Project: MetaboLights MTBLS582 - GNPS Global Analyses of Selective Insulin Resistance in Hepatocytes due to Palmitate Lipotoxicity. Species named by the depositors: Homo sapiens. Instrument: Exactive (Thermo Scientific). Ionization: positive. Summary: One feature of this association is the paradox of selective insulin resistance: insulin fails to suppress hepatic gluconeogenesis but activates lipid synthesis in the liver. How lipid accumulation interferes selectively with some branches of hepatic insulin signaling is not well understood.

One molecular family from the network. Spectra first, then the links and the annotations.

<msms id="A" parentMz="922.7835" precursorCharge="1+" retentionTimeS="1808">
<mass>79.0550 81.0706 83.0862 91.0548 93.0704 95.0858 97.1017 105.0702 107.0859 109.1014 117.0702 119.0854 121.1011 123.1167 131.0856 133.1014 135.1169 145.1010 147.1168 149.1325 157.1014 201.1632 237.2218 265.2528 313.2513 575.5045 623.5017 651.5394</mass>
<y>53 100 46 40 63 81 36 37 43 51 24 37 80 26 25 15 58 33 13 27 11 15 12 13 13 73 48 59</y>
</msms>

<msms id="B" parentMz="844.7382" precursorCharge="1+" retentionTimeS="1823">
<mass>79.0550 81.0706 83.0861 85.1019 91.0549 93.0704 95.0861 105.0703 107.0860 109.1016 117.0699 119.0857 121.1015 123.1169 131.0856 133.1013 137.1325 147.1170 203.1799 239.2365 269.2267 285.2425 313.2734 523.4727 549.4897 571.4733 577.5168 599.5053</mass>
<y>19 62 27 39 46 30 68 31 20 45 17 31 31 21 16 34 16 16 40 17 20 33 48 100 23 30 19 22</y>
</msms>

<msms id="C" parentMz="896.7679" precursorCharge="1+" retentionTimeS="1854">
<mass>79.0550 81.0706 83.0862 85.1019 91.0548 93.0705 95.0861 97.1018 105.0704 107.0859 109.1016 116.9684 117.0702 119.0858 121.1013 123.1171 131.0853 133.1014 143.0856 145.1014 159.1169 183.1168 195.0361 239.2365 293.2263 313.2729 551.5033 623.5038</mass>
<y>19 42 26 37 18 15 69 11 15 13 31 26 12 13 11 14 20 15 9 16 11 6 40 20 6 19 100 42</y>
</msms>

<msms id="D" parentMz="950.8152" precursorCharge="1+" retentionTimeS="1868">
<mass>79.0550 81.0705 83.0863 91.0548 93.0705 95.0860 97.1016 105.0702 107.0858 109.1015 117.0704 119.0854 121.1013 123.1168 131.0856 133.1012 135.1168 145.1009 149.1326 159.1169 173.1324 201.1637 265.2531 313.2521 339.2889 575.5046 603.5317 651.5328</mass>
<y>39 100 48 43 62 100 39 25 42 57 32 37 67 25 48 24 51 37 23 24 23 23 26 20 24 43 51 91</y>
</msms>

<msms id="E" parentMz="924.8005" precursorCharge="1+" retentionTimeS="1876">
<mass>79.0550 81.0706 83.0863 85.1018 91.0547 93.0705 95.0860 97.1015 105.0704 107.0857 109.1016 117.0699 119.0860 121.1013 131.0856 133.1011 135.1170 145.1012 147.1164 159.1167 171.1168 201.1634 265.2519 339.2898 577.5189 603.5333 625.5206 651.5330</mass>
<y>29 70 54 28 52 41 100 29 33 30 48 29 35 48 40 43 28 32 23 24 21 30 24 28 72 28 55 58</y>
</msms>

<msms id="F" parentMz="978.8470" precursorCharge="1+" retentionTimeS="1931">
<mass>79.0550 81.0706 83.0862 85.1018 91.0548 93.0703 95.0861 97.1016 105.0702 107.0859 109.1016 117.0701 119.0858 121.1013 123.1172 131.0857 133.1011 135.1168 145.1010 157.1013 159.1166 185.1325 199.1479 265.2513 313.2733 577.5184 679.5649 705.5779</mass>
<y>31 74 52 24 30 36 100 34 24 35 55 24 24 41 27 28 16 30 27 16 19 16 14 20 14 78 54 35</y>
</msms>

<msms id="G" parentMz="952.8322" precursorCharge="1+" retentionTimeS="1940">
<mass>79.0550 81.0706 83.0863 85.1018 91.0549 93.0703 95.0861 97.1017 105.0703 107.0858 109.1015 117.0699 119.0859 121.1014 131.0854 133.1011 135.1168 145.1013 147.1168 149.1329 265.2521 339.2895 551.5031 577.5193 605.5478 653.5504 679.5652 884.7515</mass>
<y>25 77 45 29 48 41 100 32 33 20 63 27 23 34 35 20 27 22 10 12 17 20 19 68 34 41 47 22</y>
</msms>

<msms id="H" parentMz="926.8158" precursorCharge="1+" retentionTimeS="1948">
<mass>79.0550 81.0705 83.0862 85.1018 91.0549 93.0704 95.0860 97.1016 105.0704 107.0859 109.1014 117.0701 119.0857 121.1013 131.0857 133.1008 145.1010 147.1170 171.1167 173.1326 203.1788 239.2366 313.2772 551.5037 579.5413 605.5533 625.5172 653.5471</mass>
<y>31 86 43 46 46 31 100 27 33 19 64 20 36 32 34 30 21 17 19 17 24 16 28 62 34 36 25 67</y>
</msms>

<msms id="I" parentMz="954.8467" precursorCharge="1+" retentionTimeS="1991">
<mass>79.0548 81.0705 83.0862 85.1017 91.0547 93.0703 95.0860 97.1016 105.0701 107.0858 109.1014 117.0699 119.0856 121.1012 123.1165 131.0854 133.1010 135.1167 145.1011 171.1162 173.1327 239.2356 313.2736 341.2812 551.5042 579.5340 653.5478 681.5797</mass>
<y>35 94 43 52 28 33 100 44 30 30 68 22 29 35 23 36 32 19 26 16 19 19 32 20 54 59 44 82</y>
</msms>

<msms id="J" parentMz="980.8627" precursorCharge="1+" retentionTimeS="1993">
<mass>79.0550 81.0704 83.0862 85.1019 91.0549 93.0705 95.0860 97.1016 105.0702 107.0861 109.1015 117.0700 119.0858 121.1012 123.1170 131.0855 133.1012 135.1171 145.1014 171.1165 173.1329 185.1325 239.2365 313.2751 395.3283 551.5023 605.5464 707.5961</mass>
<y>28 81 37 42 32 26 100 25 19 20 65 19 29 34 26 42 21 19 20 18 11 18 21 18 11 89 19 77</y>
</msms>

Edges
J = H +C4H6 (54.0469)
J = I +C2H2 (26.0160)
J = C +C6H12 (84.0948)
G = H +C2H2 (26.0164)
H = E +H2 (2.0153)
H = B +C6H10 (82.0776)
G = D +H2 (2.0169)
F = E +C4H6 (54.0465)
E = A +H2 (2.0170)

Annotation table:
J: Likely formula C63H110O6 ([M+NH4]+, ion C63H114NO6+). Class: Glycerolipids.
H: Composition C59H108NO6+; not identified further. Class: Glycerolipids.
I: Fragments: 551.5042 C35H67O4+, 109.1014 C8H13+, 97.1016 C7H13+, 95.0860 C7H11+, 85.1017 C6H13+, 81.0705 C6H9+. Likely formula C61H108O6 ([M+NH4]+, ion C61H112NO6+). Class: Glycerolipids.
C: Peaks explained: 623.5038 C41H67O4+, 95.0861 C7H11+, 81.0706 C6H9+. [M+NH4]+ of TG 54:6, C57H98O6 (rule-based lipid annotation). Sum composition; the individual chains are not resolved.
G: Peaks explained: 95.0861 C7H11+, 81.0706 C6H9+. [M+NH4]+ of TG 58:6, C61H106O6 (rule-based lipid annotation). Sum composition; the individual chains are not resolved.
E: [M+NH4]+ of TG 56:6, C59H102O6 (rule-based lipid annotation).
B: Level 3: TG 50:4 | C53H94O6 | [M+NH4]+.
D: Peaks explained: 135.1168 C10H15+, 121.1013 C9H13+, 109.1015 C8H13+, 95.0860 C7H11+, 93.0705 C7H9+, 81.0705 C6H9+. Best ion formula, uncertain: C61H108NO6+.
F: Best ion formula, uncertain: C63H112NO6+.
A: Assigned ions: 95.0858 C7H11+, 81.0706 C6H9+. Likely formula C59H100O6 ([M+NH4]+, ion C59H104NO6+). Class: Glycerolipids.
